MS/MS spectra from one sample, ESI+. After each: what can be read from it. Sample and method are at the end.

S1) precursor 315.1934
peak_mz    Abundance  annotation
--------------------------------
315.1931   100        C18H28NaO3+ (precursor)
149.0599   16         C9H9O2+ (C9H19NaO lost)
95.0855    9          C7H11+
81.0701    8          C6H9+
109.1015   6          C8H13+
121.1008   6          C9H13+ (C9H15NaO3 lost)
93.0698    5          C7H9+
55.0547    5          C4H7+
173.1326   5          C13H17+ (C5H11NaO3 lost)
279.2313   5
Best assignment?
Ion formula C18H28NaO3+; adduct and structure open. This ion alone may not settle the call. (p = 0.94). It comes off at 310 s.

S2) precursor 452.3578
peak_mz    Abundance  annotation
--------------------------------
103.0390   100        C4H7O3+
89.0598    70         C4H9O2+
71.0859    68         C5H11+
57.0704    61         C4H9+
133.0859   59         C6H13O3+
103.0754   53         C5H11O2+
85.1013    49         C6H13+
253.1279   29         C10H21O7+ (C13H29N lost)
207.1229   24         C9H19O5+
59.0496    23         C3H7O+
What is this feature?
Ion C23H50NO7+, likely [M+NH4]+ of C23H46O7; structure open. Class: Carboxylic acids and derivatives. (p = 0.97). It comes off at 353 s.
Possible structures for C23H46O7 [M+NH4]+ (probability): 0.30 CCCCCCCCCCCCCOCCOCCOCCOCCOCC(=O)O; 0.18 CCCCCCCCCCCCCOC(=O)COCCOCCOCCOCCO; 0.52 other

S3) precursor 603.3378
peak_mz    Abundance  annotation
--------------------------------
227.1280   100        C12H19O4+
125.0961   66         C8H13O+
189.1121   60         C9H17O4+
415.2331   42         C21H35O8+ (C9H16O4 lost)
397.2223   41         C21H33O7+
97.1012    39         C7H13+
153.0912   19         C9H13O2+
107.0854   13         C8H11+
83.0857    12         C6H11+
171.1014   11         C9H15O3+
Which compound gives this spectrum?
Ion formula C30H51O12+; adduct and structure open. (p = 0.97). It comes off at 283 s.

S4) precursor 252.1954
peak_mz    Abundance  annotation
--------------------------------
252.1959   100        C15H26NO2+ (precursor)
206.1904   35         C14H24N+ (CH2O2 lost)
150.1278   25         C10H16N+ (C5H10O2 lost)
164.1434   6          C11H18N+ (C4H8O2 lost)
136.1121   6          C9H14N+ (C6H12O2 lost)
94.0652    5          C6H8N+ (C9H18O2 lost)
196.1332   5          C11H18NO2+ (C4H8 lost)
182.1176   5          C10H16NO2+ (C5H10 lost)
138.1275   4          C9H16N+ (C6H10O2 lost)
80.0497    3          C5H6N+ (C10H20O2 lost)
What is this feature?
Ion formula C15H26NO2+; adduct and structure open. (p = 1.00). It comes off at 323 s.

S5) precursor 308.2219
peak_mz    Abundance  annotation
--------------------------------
192.1383   100        C12H18NO+ (C6H12O2 lost)
290.2115   80         C18H28NO2+ (H2O lost)
164.1070   53         C10H14NO+ (C8H16O2 lost)
308.2225   24         C18H30NO3+ (precursor)
71.0859    19         C5H11+
99.0805    18         C6H11O+
125.0962   14         C8H13O+ (C10H17NO2 lost)
107.0855   13         C8H11+
97.1014    10         C7H13+
67.0545    9          C5H7+
What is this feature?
Ion C18H30NO3+, likely [M+H]+ of C18H29NO3; structure open. (p = 0.93). It comes off at 307 s.

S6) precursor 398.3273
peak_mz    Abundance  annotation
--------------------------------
85.0286    100        C4H5O2+
398.3267   56         C23H44NO4+ (precursor)
60.0813    15         C3H10N+
109.1012   6          C8H13+
339.2532   5          C20H35O4+ (C3H9N lost)
125.0961   5          C8H13O+
97.1012    5          C7H13+
69.0702    4          C5H9+
83.0858    4          C6H11+
67.0547    4          C5H7+
Identity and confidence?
Fragments are those of a acylcarnitine. Mass fits CAR 16:1, C23H43NO4, as [M+H]+. Double-bond position and branching are not determined. It comes off at 320 s.

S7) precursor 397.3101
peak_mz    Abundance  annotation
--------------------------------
397.3105   100        C27H41O2+ (precursor)
85.0286    16         C4H5O2+
97.1013    14         C7H13+
95.0856    13         C7H11+
145.1013   13         C11H13+
159.1171   12         C12H15+
213.1644   12         C16H21+ (C11H20O2 lost)
107.0857   11         C8H11+
81.0701    10         C6H9+
261.1096   10
What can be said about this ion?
Ion formula C27H41O2+; adduct and structure open. (p = 0.91). It comes off at 298 s.

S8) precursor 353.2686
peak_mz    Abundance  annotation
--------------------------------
81.0701    100        C6H9+
95.0856    85         C7H11+
67.0546    72         C5H7+
261.2214   43         C18H29O+ (C3H8O3 lost)
109.1013   41         C8H13+
93.0700    33         C7H9+
121.1013   29         C9H13+
123.1169   28         C9H15+
107.0856   27         C8H11+
353.2692   24         C21H37O4+ (precursor)
What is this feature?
[M+H]+ of MG 18:3, C21H36O4. (p = 0.93). It comes off at 287 s.

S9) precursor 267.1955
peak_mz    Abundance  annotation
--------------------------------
267.1956   100        C16H27O3+ (precursor)
167.1068   84         C10H15O2+ (C6H12O lost)
55.0548    15         C4H7+
83.0857    15         C6H11+ (C10H16O3 lost)
71.0859    12         C5H11+ (C11H16O3 lost)
111.0441   12         C6H7O2+ (C10H20O lost)
95.0491    9          C6H7O+ (C10H20O2 lost)
249.1848   8          C16H25O2+ (H2O lost)
83.0494    8          C5H7O+ (C11H20O2 lost)
99.0805    6          C6H11O+ (C10H16O2 lost)
Identity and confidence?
Ion formula C16H27O3+; adduct and structure open. (p = 1.00). It comes off at 320 s.

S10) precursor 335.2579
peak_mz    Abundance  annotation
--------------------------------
335.2581   100        C21H35O3+ (precursor)
81.0701    60         C6H9+
95.0856    56         C7H11+
67.0546    51         C5H7+
93.0699    34         C7H9+
109.1012   29         C8H13+
121.1012   23         C9H13+
107.0855   22         C8H11+
79.0544    22         C6H7+
57.0340    19         C3H5O+
Identity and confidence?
Ion formula C21H35O3+; adduct and structure open. (p = 1.00). It comes off at 343 s.

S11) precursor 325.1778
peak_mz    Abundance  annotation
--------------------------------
156.9898   100        C2H6O6P+ (C12H24 lost)
213.0524   40         C6H14O6P+ (C8H16 lost)
138.9790   36         C2H4O5P+ (C12H26O lost)
98.9842    17         H4O4P+
57.0704    4
269.1148   3
110.9839   2
95.0856    2
109.1013   2
Annotation?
Ion C14H30O6P+, likely [M+H]+ of C14H29O6P; structure open. Class: Organic phosphonic acids and derivatives. (p = 0.90). It comes off at 315 s.

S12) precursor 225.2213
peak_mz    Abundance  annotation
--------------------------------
85.1014    100        C6H13+ (C9H16O lost)
113.0961   91         C7H13O+ (C8H16 lost)
95.0856    32         C7H11+ (C8H18O lost)
57.0704    31         C4H9+ (C11H20O lost)
81.0701    24         C6H9+ (C9H20O lost)
109.1013   24         C8H13+ (C7H16O lost)
225.2215   20         C15H29O+ (precursor)
123.1168   14         C9H15+ (C6H14O lost)
69.0703    14         C5H9+ (C10H20O lost)
97.1012    12         C7H13+ (C8H16O lost)
Identity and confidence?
Ion formula C15H29O+; adduct and structure open. (p = 0.99). It comes off at 322 s.

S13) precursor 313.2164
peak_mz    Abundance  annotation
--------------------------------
313.2153   100        C21H29O2+ (precursor)
95.0856    57         C7H11+
217.1226   38         C14H17O2+ (C7H12 lost)
57.0704    31         C4H9+
81.0700    30         C6H9+
71.0859    29         C5H11+
257.1536   23         C17H21O2+ (C4H8 lost)
219.1384   23         C14H19O2+ (C7H10 lost)
85.1014    18         C6H13+
193.1224   17         C12H17O2+ (C9H12 lost)
What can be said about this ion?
Ion formula C21H29O2+; adduct and structure open. (p = 1.00). It comes off at 319 s.

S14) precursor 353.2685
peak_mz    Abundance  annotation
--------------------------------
261.2213   100        C18H29O+ (C3H8O3 lost)
81.0700    74         C6H9+
95.0855    68         C7H11+
67.0546    52         C5H7+
109.1012   48         C8H13+
121.1011   37         C9H13+
93.0699    36         C7H9+
135.1167   35         C10H15+
107.0855   32         C8H11+
353.2683   30         C21H37O4+ (precursor)
What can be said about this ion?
[M+H]+ of MG 18:3, C21H36O4. (p = 0.93). It comes off at 342 s.

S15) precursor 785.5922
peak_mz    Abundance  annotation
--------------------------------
357.2784   100        C24H37O2+
357.2372   11
95.0856    11         C7H11+
175.1477   10         C13H19+
81.0700    10         C6H9+
95.0490    9          C6H7O+
161.1324   8          C12H17+
135.1171   7          C10H15+
467.8365   7
534.3341   7
What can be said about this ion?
Ion formula C48H81O8+; adduct and structure open. (p = 0.98). It comes off at 290 s.

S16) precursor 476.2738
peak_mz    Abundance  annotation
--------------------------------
433.2327   100        C19H39NaO7P+ (C2H5N lost)
313.2745   29         C19H37O3+ (C2H7NNaO4P lost)
415.2226   24         C19H37NaO6P+ (C2H7NO lost)
476.2687   17
120.9662   14
195.0029   13         C3H9NaO6P+
95.0855    8          C7H11+
81.0700    6          C6H9+
145.9982   5          C2H6NNaO3P+
176.9924   5          C3H7NaO5P+
What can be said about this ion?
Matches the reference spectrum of LPE 16:0: C21H44NO7P, ion [M+Na]+. (lysophosphatidylethanolamine). It comes off at 318 s.

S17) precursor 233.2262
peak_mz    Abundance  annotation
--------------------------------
121.1012   100        C9H13+ (C8H16 lost)
233.2265   97         C17H29+ (precursor)
135.1168   90         C10H15+ (C7H14 lost)
95.0855    57         C7H11+ (C10H18 lost)
81.0701    54         C6H9+ (C11H20 lost)
67.0546    49         C5H7+ (C12H22 lost)
93.0699    33         C7H9+ (C10H20 lost)
149.1325   28         C11H17+ (C6H12 lost)
107.0855   26         C8H11+ (C9H18 lost)
79.0544    21         C6H7+ (C11H22 lost)
What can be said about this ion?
Ion formula C17H29+; adduct and structure open. (p = 1.00). It comes off at 346 s.

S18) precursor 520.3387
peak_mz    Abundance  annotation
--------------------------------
184.0734   100        C5H15NO4P+
104.1070   81         C5H14NO+
86.0966    20         C5H12N+
520.3394   11         C26H51NO7P+ (precursor)
124.9998   6          C2H6O4P+
60.0813    5          C3H10N+
502.3302   4          C26H49NO6P+ (H2O lost)
Identity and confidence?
Fragments are those of a lysophosphatidylcholine. Mass fits LPC 18:2, C26H50NO7P, as [M+H]+. Double-bond position and branching are not determined. It comes off at 311 s.

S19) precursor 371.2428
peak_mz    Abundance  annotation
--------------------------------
57.0704    100        C4H9+
125.0962   88         C8H13O+
97.1013    71         C7H13+
371.2425   67         C20H35O6+ (precursor)
189.1122   66         C9H17O4+ (C11H18O2 lost)
127.1117   55         C8H15O+
83.0857    23         C6H11+
109.1013   19         C8H13+
107.0856   19         C8H11+
227.1281   18         C12H19O4+ (C8H16O2 lost)
Identity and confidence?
Best ion formula, uncertain: C20H35O6+. (p = 0.88). It comes off at 299 s.

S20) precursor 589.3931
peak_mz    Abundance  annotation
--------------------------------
589.3914   100        C29H58NaO10+ (precursor)
409.3441   17
173.0959   11         C12H13O+
531.3834   9
269.1893   6          C19H25O+
81.0701    5          C6H9+
95.0852    5          C7H11+
109.1010   4          C8H13+
57.0704    3          C4H9+
71.0858    3          C5H11+
Best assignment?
Ion C29H58NaO10+, likely [M+Na]+ of C29H58O10; structure open. This ion alone may not settle the call. (p = 0.92). It comes off at 352 s.

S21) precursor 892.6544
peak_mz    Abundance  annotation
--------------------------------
89.0598    100        C4H9O2+
133.0858   55         C6H13O3+
71.0858    47         C5H11+
57.0704    26         C4H9+
85.1013    25         C6H13+
177.1122   21         C8H17O4+
87.0441    18         C4H7O2+
73.0647    9          C4H9O+
83.0857    8          C6H11+
117.0910   7          C6H13O2+
Which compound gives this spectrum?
Ion C44H94NO16+, likely [M+NH4]+ of C44H90O16; structure open. Class: Organooxygen compounds. (p = 0.93). It comes off at 353 s.
Possible structures for C44H90O16 [M+NH4]+ (probability): 0.30 CCCCCCCCCCCCCCOCCOCCOCCOCCOCCOCCOCCOCCOCCOCCOCCOCCOCCOCCOCCO; 0.70 other

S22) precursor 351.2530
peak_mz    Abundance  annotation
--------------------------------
179.1431   100        C12H19O+ (C9H16O3 lost)
351.2532   95         C21H35O4+ (precursor)
71.0859    82         C5H11+
93.0700    75         C7H9+
95.0856    74         C7H11+
277.2162   70         C18H29O2+ (C3H6O2 lost)
99.0805    69         C6H11O+
81.0701    68         C6H9+
67.0546    62         C5H7+
107.0856   48         C8H11+
Best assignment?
Ion formula C21H35O4+; adduct and structure open. (p = 1.00). It comes off at 304 s.

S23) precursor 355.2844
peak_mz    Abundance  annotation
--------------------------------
81.0701    100        C6H9+
95.0855    99         C7H11+
69.0703    78         C5H9+
83.0857    67         C6H11+
337.2740   60         C21H37O3+ (H2O lost)
109.1012   60         C8H13+
67.0546    55         C5H7+
263.2372   54         C18H31O+ (C3H8O3 lost)
355.2863   52         C21H39O4+ (precursor)
97.1013    47         C7H13+
Which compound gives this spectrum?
Ion C21H39O4+, likely [M+H]+ of C21H38O4; structure open. (p = 0.95). It comes off at 305 s.

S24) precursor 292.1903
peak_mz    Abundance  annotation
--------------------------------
292.1913   100        C17H26NO3+ (precursor)
176.1071   93         C11H14NO+ (C6H12O2 lost)
232.1697   15         C15H22NO+ (C2H4O2 lost)
71.0859    13         C5H11+
99.0805    10         C6H11O+ (C11H15NO2 lost)
274.1805   9          C17H24NO2+ (H2O lost)
194.1172   8          C11H16NO2+ (C6H10O lost)
134.0963   4          C9H12N+ (C8H14O3 lost)
87.0442    3
250.1803   3
Identity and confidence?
Best ion formula, uncertain: C17H26NO3+. (p = 0.68). It comes off at 280 s.

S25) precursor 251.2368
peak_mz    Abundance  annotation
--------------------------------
169.1587   100        C11H21O+ (C6H10 lost)
95.0855    90         C7H11+ (C10H20O lost)
251.2370   80         C17H31O+ (precursor)
81.0701    53         C6H9+ (C11H22O lost)
109.1012   39         C8H13+ (C9H18O lost)
67.0546    32         C5H7+ (C12H24O lost)
57.0340    28         C3H5O+ (C14H26 lost)
57.0704    27         C4H9+ (C13H22O lost)
71.0858    25         C5H11+ (C12H20O lost)
69.0702    24         C5H9+ (C12H22O lost)
Best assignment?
Ion formula C17H31O+; adduct and structure open. Class: Organooxygen compounds. (p = 1.00). It comes off at 340 s.

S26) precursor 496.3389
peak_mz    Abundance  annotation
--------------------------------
184.0734   100        C5H15NO4P+
104.1070   87         C5H14NO+
86.0965    19         C5H12N+
496.3401   14         C24H51NO7P+ (precursor)
124.9998   7          C2H6O4P+
478.3295   5          C24H49NO6P+ (H2O lost)
60.0812    5          C3H10N+
313.2737   2
What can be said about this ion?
Fragments are those of a lysophosphatidylcholine. Mass fits LPC 16:0, C24H50NO7P, as [M+H]+. It comes off at 323 s.

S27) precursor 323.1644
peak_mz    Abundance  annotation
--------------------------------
176.0833   100        C11H12O2+•
323.1640   82         C21H23O3+ (precursor)
151.0755   58         C9H11O2+ (C12H12O lost)
133.0648   57         C9H9O+ (C12H14O2 lost)
107.0492   43         C7H7O+
177.0910   34         C11H13O2+ (C10H10O lost)
161.0598   25         C10H9O2+ (C11H14O lost)
185.0961   22         C13H13O+ (C8H10O2 lost)
147.0805   17         C10H11O+ (C11H12O2 lost)
189.0910   12         C12H13O2+ (C9H10O lost)
What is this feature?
Formula only (level 4): ion C21H23O3+; adduct uncertain. It comes off at 287 s.

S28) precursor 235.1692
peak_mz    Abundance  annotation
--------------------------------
235.1695   100        C15H23O2+ (precursor)
179.1067   26         C11H15O2+ (C4H8 lost)
57.0704    18         C4H9+ (C11H14O2 lost)
217.1953   10
95.0856    9          C7H11+ (C8H12O2 lost)
81.0700    7          C6H9+ (C9H14O2 lost)
109.1013   5          C8H13+ (C7H10O2 lost)
121.1012   4          C9H13+ (C6H10O2 lost)
67.0546    4          C5H7+ (C10H16O2 lost)
133.1012   4          C10H13+ (C5H10O2 lost)
Annotation?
Ion C15H23O2+, likely [M+H]+ of C15H22O2; structure open. (p = 0.98). It comes off at 316 s.
Possible structures for C15H22O2 [M+H]+ (probability): 0.22 3,5-Ditert-butyl-4-hydroxybenzaldehyde, CC(C)(C)c1cc(C=O)cc(C(C)(C)C)c1O; 0.13 3,5-Di-tert-butylsalicylaldehyde, CC(C)(C)c1cc(C=O)c(O)c(C(C)(C)C)c1; 0.04 3,5-Di-tert-butylbenzoic acid, CC(C)(C)c1cc(C(=O)O)cc(C(C)(C)C)c1; 0.61 other

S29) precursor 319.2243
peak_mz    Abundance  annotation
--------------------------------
319.2246   100        C18H32NaO3+ (precursor)
89.0598    12
57.0704    11         C4H9+
71.0859    9          C5H11+
85.1014    6          C6H13+
151.0966   5
133.0860   2
107.0702   1          C4H11O3+
99.1167    1          C7H15+
113.1322   1          C8H17+
Best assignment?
Ion formula C18H32NaO3+; adduct and structure open. This ion alone may not settle the call. (p = 0.96). It comes off at 338 s.

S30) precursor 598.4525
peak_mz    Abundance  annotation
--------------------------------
57.0340    100        C3H5O+
157.1224   46         C9H17O2+
59.0497    28         C3H7O+
99.0804    22         C6H11O+
115.0754   13         C6H11O2+
117.0909   9          C6H13O2+
101.0962   7          C6H13O+
81.0701    6          C6H9+
215.1650   5          C12H23O3+
89.0598    4          C4H9O2+
Identity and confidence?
Ion C30H64NO10+, likely [M+NH4]+ of C30H60O10; structure open. Class: Organooxygen compounds. (p = 0.95). It comes off at 316 s.
Possible structures for C30H60O10 [M+NH4]+ (probability): 0.18 C=CCOCC(C)OCC(C)OCC(C)OCC(C)OCC(C)OCC(C)OCC(C)OCC(C)OCC(C)O (in silico); 0.05 C=CCOC(C)COC(C)COC(C)COC(C)COC(C)COC(C)COC(C)COC(C)COC(C)CO (in silico); 0.77 other

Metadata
Species: Homo sapiens
Acquired on: Q Exactive
Study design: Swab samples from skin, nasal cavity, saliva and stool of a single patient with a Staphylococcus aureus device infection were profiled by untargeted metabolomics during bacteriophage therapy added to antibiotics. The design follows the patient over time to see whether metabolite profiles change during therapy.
Clinical group: Staphylococcus aureus device infection
Treatment: bacteriophage therapy with antibiotics
Material: feces swab
Extract: ethanol-water (9:1)
Method: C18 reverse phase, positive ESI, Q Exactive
Time: day 23
Study: Bacteriophage
Keywords: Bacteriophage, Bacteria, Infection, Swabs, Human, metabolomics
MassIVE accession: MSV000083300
